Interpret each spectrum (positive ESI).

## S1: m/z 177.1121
177.112 13 C8H17O4+ (precursor)
172.942 11
158.081 5
153.955 5
148.097 5
146.961 12
135.945 10
133.086 6
128.951 17
115.075 92 C6H11O2+ (C2H6O2 lost)
102.055 15
89.060 85 C4H9O2+ (C4H8O2 lost)
87.044 9 C4H7O2+ (C4H10O2 lost)
73.029 100 C3H5O2+
71.049 11 C4H7O+
56.965 7
56.050 6
55.935 7
Annotation: The ion is C8H17O4+. Observed at 0.9 min.

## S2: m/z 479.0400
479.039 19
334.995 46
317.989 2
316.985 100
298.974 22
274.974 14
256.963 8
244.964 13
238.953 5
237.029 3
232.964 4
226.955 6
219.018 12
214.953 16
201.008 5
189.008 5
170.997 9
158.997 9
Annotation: Not annotated. Observed at 0.9 min.

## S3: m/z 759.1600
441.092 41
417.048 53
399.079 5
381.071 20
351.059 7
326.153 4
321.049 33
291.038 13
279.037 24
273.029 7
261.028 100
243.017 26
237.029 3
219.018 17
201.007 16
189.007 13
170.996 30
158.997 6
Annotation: Unknown. Observed at 0.9 min.

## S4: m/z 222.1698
205.107 4
133.086 4
117.091 2
117.055 6 C5H9O3+
115.075 2
103.039 1
99.044 100 C5H7O2+
89.060 14 C4H9O2+
87.044 2
73.065 3
73.029 14 C3H5O2+
55.018 4
Annotation: The ion is C10H24NO4+. Observed at 1.0 min.

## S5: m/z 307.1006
289.124 7
275.110 7
257.100 3
249.042 7
157.050 3
145.050 11 C6H9O4+
128.042 3
127.039 100 C6H7O3+
114.091 4
109.029 20 C6H5O2+
99.044 21 C5H7O2+
98.060 3
97.028 26 C5H5O2+
89.060 8 C4H9O2+
87.044 27 C4H7O2+
85.028 19 C4H5O2+
81.034 9 C5H5O+
69.034 8 C4H5O+
Annotation: The ion is C12H19O9+. Observed at 1.0 min.

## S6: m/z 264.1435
264.143 6 C11H22NO6+ (precursor)
158.081 30 C7H12NO3+
151.097 10 C6H15O4+
133.086 8
132.066 4
131.070 2
114.055 78 C5H8NO2+
113.060 4 C6H9O2+
113.023 2
99.044 6 C5H7O2+
89.060 22 C4H9O2+
88.047 4
87.044 55 C4H7O2+
86.060 100 C4H8NO+
73.029 4
70.065 8 C4H8N+
69.034 3
59.050 3
Annotation: Ion C11H22NO6+, likely [M+H]+ of C11H21NO6; structure open. Observed at 1.2 min.

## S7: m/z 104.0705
104.071 14 C4H10NO2+ (precursor)
97.007 5
95.049 6
90.020 3
88.023 1
86.060 2
85.029 6
84.960 11
81.015 7
79.054 4
74.060 8 C3H8NO+ (CH2O lost)
61.040 11
60.958 11
60.045 19 C2H6NO+ (C2H4O lost)
58.066 12 C3H8N+ (CH2O2 lost)
57.034 12 C3H5O+ (CH5NO lost)
56.965 12
56.050 100 C3H6N+ (CH4O2 lost)
Annotation: Ion C4H10NO2+, likely [M+H]+ of C4H9NO2; structure open. Observed at 1.2 min.

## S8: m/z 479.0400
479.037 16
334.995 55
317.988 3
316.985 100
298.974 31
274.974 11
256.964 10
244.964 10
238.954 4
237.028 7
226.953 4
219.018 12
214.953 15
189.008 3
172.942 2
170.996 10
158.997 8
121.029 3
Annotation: Not annotated. Observed at 1.2 min.

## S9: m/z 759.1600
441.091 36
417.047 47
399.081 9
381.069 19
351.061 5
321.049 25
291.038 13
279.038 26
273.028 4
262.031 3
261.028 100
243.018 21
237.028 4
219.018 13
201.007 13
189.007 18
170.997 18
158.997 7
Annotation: Not annotated. Observed at 1.2 min.

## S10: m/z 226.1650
210.142 2
209.165 9
209.139 51 C9H21O5+ (NH3 lost)
177.112 4
165.112 4
147.102 13 C7H15O3+ (C2H9NO2 lost)
133.086 30
121.086 4
107.070 1
104.079 2
103.075 100 C5H11O2+
100.112 37
90.063 1
89.060 55 C4H9O2+
83.086 2
59.050 67 C3H7O+
55.055 1
Annotation: The ion is C9H24NO5+. Observed at 1.3 min.

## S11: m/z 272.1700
237.133 5 C10H21O6+ (H2O + NH3 lost)
228.179 2
227.176 43
219.123 16 C10H19O5+ (2 H2O + NH3 lost)
209.165 11
200.044 1
182.033 1
131.070 18 C6H11O3+
100.112 22
88.047 2
87.044 100 C4H7O2+
85.028 1
69.034 2
59.050 3
Annotation: The ion is C10H26NO7+. Observed at 1.3 min.

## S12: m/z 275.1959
275.196 62 C13H27N2O4+ (precursor)
257.099 10
209.961 1
186.969 15
174.969 5
173.961 3
154.123 5 C9H16NO+
144.958 3
132.958 3
122.081 3
104.071 100 C4H10NO2+
86.060 2
56.050 12 C3H6N+
Annotation: The ion is C13H27N2O4+. Observed at 1.4 min.
Ranked candidates for C13H26N2O4 [M+H]+: 0.14 NCC1(CC(=O)NC(CO)(CO)CO)CCCCC1; 0.86 other

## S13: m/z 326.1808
309.154 25 C13H25O8+ (NH3 lost)
203.091 13
175.097 29 C8H15O4+
157.086 11 C8H13O3+
145.050 26 C6H9O4+
133.086 48
131.070 18 C6H11O3+
128.042 13
127.039 68 C6H7O3+
115.039 12 C5H7O3+
107.070 12 C4H11O3+
99.044 22 C5H7O2+
97.028 25 C5H5O2+
89.060 91 C4H9O2+
87.044 100 C4H7O2+
85.028 79 C4H5O2+
73.029 14 C3H5O2+
69.034 52 C4H5O+
Annotation: Ion C13H28NO8+, likely [M+NH4]+ of C13H24O8; structure open. Observed at 1.4 min.

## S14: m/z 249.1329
249.135 1 C11H21O6+ (precursor)
161.081 5 C7H13O4+ (C4H8O2 lost)
143.070 3
117.055 11 C5H9O3+
100.047 2
99.044 100 C5H7O2+
89.060 6 C4H9O2+
73.029 18 C3H5O2+
55.018 5 C3H3O+
Annotation: The ion is C11H21O6+. Observed at 1.4 min.

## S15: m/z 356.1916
356.191 13 C14H30NO9+ (precursor)
311.133 10 C12H23O9+ (C2H7N lost)
293.123 11 C12H21O8+ (C2H9NO lost)
195.122 12 C8H19O5+
177.112 18 C8H17O4+
161.045 13 C6H9O5+
133.086 52
131.071 8 C6H11O3+
127.039 11 C6H7O3+
117.018 7 C4H5O4+
107.070 7 C4H11O3+
103.039 34 C4H7O3+
101.023 9 C4H5O3+
99.044 23 C5H7O2+
89.060 100 C4H9O2+
87.044 26 C4H7O2+
74.097 24
73.029 50 C3H5O2+
Annotation: Best ion formula, uncertain: C14H30NO9+. Observed at 1.4 min.

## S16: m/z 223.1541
223.154 10 C10H23O5+ (precursor)
205.143 3
187.133 3
175.133 3
133.086 3
117.091 10 C6H13O2+
107.070 28 C4H11O3+
101.060 2
99.080 63 C6H11O+
89.060 100 C4H9O2+
87.044 24 C4H7O2+
81.070 22 C6H9+
73.065 3
73.029 18 C3H5O2+
71.049 4 C4H7O+
69.070 15 C5H9+
59.050 3
57.034 7 C3H5O+
Annotation: Ion C10H23O5+, likely [M+H]+ of C10H22O5; structure open. Likely class: Organooxygen compounds. Observed at 1.5 min.
Ranked candidates for C10H22O5 [M+H]+: 0.45 2-ethyl-2-[2-(2-hydroxyethoxy)ethoxymethyl]propane-1,3-diol, CCC(CO)(CO)COCCOCCO; 0.55 other

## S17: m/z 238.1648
221.138 6 C10H21O5+ (NH3 lost)
204.131 1
203.128 25 C10H19O4+ (H2O + NH3 lost)
151.097 1
133.086 30
131.070 8
117.091 1
116.079 3
115.075 100 C6H11O2+
103.039 7 C4H7O3+
99.080 2
99.044 1
97.065 1
89.060 32 C4H9O2+
87.044 21 C4H7O2+
73.029 12 C3H5O2+
71.049 3
Annotation: Ion C10H24NO5+, likely [M+NH4]+ of C10H20O5; structure open. Observed at 1.5 min.
Ranked candidates for C10H20O5 [M+NH4]+: 0.41 4-[2-[2-(2-hydroxyethoxy)ethoxy]ethoxy]butan-2-one, CC(=O)CCOCCOCCOCCO; 0.13 2-[2-[2-(2-ethenoxyethoxy)ethoxy]ethoxy]ethanol, C=COCCOCCOCCOCCO; 0.46 other

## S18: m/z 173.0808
173.079 17 C8H13O4+ (precursor)
155.070 91 C8H11O3+ (H2O lost)
150.014 20
149.941 37
137.060 37 C8H9O2+ (2 H2O lost)
132.004 5
131.930 14
127.075 35 C7H11O2+ (CH2O2 lost)
122.019 12
109.065 100 C7H9O+ (CH2O2 + H2O lost)
93.070 8 C7H9+ (CH4O4 lost)
90.903 12
89.060 36 C4H9O2+ (C4H4O2 lost)
85.065 31 C5H9O+ (C3H4O3 lost)
85.029 76 C4H5O2+ (C4H8O2 lost)
81.070 28 C6H9+ (C2H4O4 lost)
73.029 36 C3H5O2+
57.034 6 C3H5O+
Annotation: The ion is C8H13O4+. Observed at 1.5 min.

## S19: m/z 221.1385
203.127 2
151.096 1
133.086 10
131.070 4 C6H11O3+ (C4H10O2 lost)
116.079 2
115.075 100 C6H11O2+
89.060 13 C4H9O2+
87.044 16 C4H7O2+
73.029 43 C3H5O2+
71.049 4 C4H7O+
Annotation: Ion C10H21O5+, likely [M+H]+ of C10H20O5; structure open. Observed at 1.5 min.
Ranked candidates for C10H20O5 [M+H]+: 0.46 4-[2-[2-(2-hydroxyethoxy)ethoxy]ethoxy]butan-2-one, CC(=O)CCOCCOCCOCCO; 0.09 2-[2-[2-(2-ethenoxyethoxy)ethoxy]ethoxy]ethanol, C=COCCOCCOCCOCCO; 0.45 other

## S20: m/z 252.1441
235.117 4
217.107 2
173.081 2
147.065 2
133.086 3
131.070 2
119.070 5 C5H11O3+
116.079 3
115.075 100 C6H11O2+
107.070 6 C4H11O3+
103.039 7 C4H7O3+
99.044 5 C5H7O2+
89.060 8 C4H9O2+
87.044 14 C4H7O2+
85.065 2
73.029 22 C3H5O2+
71.049 1
59.050 2
Annotation: Ion C10H22NO6+, likely [M+NH4]+ of C10H18O6; structure open. Observed at 1.6 min.

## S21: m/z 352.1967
352.197 56 C15H30NO8+ (precursor)
334.186 5 C15H28NO7+ (H2O lost)
195.123 3
159.085 4
158.081 100 C7H12NO3+
140.070 3
133.086 3
131.070 2
128.071 12 C6H10NO2+
116.071 11 C5H10NO2+
110.060 4 C6H8NO+
100.076 2
98.060 8 C5H8NO+
89.060 5 C4H9O2+
87.044 8 C4H7O2+
86.060 3
82.065 2
80.050 2
Annotation: The ion is C15H30NO8+. Observed at 1.6 min.

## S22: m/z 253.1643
253.165 6 C11H25O6+ (precursor)
219.123 3
177.112 4 C8H17O4+ (C3H8O2 lost)
147.102 13 C7H15O3+
133.086 32
131.070 5
129.091 2
121.086 2
116.079 4
115.075 30
107.070 3
103.075 91 C5H11O2+
103.039 9
99.044 17
89.060 76 C4H9O2+
87.044 34 C4H7O2+
73.029 9
59.050 100 C3H7O+
Annotation: Tentative: 2,5,8,11,14-Pentaoxahexadecan-16-ol (C11H24O6, [M+H]+), COCCOCCOCCOCCOCCO, or a close isomer. Observed at 1.6 min.

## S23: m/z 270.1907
254.168 3
253.164 54 C11H25O6+ (NH3 lost)
209.138 3
177.112 8 C8H17O4+ (C3H11NO2 lost)
165.112 3
147.102 28 C7H15O3+ (piece *CCOCCOCCOC)
134.089 1
133.086 46
131.070 1
121.086 1
107.070 1
104.079 2
103.075 100 C5H11O2+ (piece *CCOCCOC)
103.039 2
90.063 1
89.060 74 C4H9O2+
87.044 5 C4H7O2+
59.050 83 C3H7O+
Annotation: [M+NH4]+ of C11H24O6: 2,5,8,11,14-Pentaoxahexadecan-16-ol, COCCOCCOCCOCCOCCO. Observed at 1.7 min.
Ranked candidates for C11H24O6 [M+NH4]+: 0.93 2,5,8,11,14-Pentaoxahexadecan-16-ol, COCCOCCOCCOCCOCCO; 0.07 other

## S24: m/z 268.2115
268.212 13 C12H30NO5+ (precursor)
224.157 5
223.154 97 C10H23O5+ (C2H7N lost)
179.128 4 C8H19O4+ (C4H11NO lost)
177.112 7
161.117 6
151.097 13 C6H15O4+
134.089 6
133.086 63
117.091 55 C6H13O2+
99.080 23 C6H11O+
90.063 7
89.060 100 C4H9O2+
87.044 5 C4H7O2+
81.070 6 C6H9+
73.065 33 C4H9O+
69.070 4
57.034 2
Annotation: Ion C12H30NO5+, likely [M+NH4]+ of C12H26O5; structure open. Observed at 1.8 min.
Ranked candidates for C12H26O5 [M+NH4]+: 0.38 3,6,9,12,15-Pentaoxaheptadecane, CCOCCOCCOCCOCCOCC; 0.62 other

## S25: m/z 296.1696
296.170 11 C12H26NO7+ (precursor)
279.143 20 C12H23O7+ (NH3 lost)
269.159 8 C11H25O7+ (HCN lost)
261.133 11 C12H21O6+ (H2O + NH3 lost)
251.149 8 C11H23O6+ (CH3NO lost)
191.091 11 C8H15O5+
177.112 13 C8H17O4+
175.097 13 C8H15O4+
147.065 13 C6H11O4+
133.086 24
131.070 26 C6H11O3+
115.075 35 C6H11O2+
103.039 100 C4H7O3+
99.044 9 C5H7O2+
89.060 54 C4H9O2+
87.044 38 C4H7O2+
74.097 13
73.029 16 C3H5O2+
Annotation: The ion is C12H26NO7+. Observed at 1.8 min.

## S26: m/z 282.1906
247.154 5 C12H23O5+ (H2O + NH3 lost)
195.123 2
159.102 13
133.086 6
116.079 3
115.075 100 C6H11O2+
103.039 1
99.044 1
89.060 11 C4H9O2+
87.044 2
73.029 25 C3H5O2+
71.049 2
Annotation: Ion C12H28NO6+, likely [M+NH4]+ of C12H24O6; structure open. Observed at 1.8 min.
Ranked candidates for C12H24O6 [M+NH4]+: 0.26 2-[2-[2-(2-hydroxyethoxy)ethoxy]ethoxy]ethyl butanoate, CCCC(=O)OCCOCCOCCOCCO; 0.13 CC(=O)CCOCCOCCOCCOCCO; 0.13 CC(C)C(=O)OCCOCCOCCOCCO; 0.48 other

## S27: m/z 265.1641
195.123 1
159.102 5 C8H15O3+
133.086 4
116.079 3
115.075 100 C6H11O2+
89.060 11 C4H9O2+
87.044 1
73.029 44 C3H5O2+
71.049 3
Annotation: The ion is C12H25O6+. Observed at 1.8 min.

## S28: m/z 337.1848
187.096 2
161.081 2
143.070 13 C7H11O3+
133.086 6
117.055 5 C5H9O3+
100.047 3
99.044 100 C5H7O2+
89.060 11 C4H9O2+
87.044 2
73.029 7 C3H5O2+
71.049 2
55.018 3
Annotation: Ion C15H29O8+, likely [M+H]+ of C15H28O8; structure open. Observed at 1.8 min.
Ranked candidates for C15H28O8 [M+H]+: 0.37 C=CC(=O)OCCOCCOCCOCCOCCOCCO; 0.63 other

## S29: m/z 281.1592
263.149 10 C12H23O6+ (H2O lost)
201.112 6 C10H17O4+ (C2H8O3 lost)
157.086 21
133.086 14
131.070 16 C6H11O3+
129.091 20 C7H13O2+
127.075 17 C7H11O2+
117.055 7 C5H9O3+
115.075 36 C6H11O2+
103.075 5 C5H11O2+
103.039 7 C4H7O3+
99.044 100 C5H7O2+
98.060 5
89.060 31 C4H9O2+
87.044 66 C4H7O2+
85.065 19 C5H9O+
73.029 39 C3H5O2+
59.050 8 C3H7O+
Annotation: Ion C12H25O7+, likely [M+H]+ of C12H24O7; structure open. Observed at 1.8 min.

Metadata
Source given for the study: environmental samples
Acquired on: Q Exactive
Preparation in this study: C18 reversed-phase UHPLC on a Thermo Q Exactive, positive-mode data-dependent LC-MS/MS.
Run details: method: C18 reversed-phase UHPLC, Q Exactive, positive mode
Study: EMP 500 Metabolomics
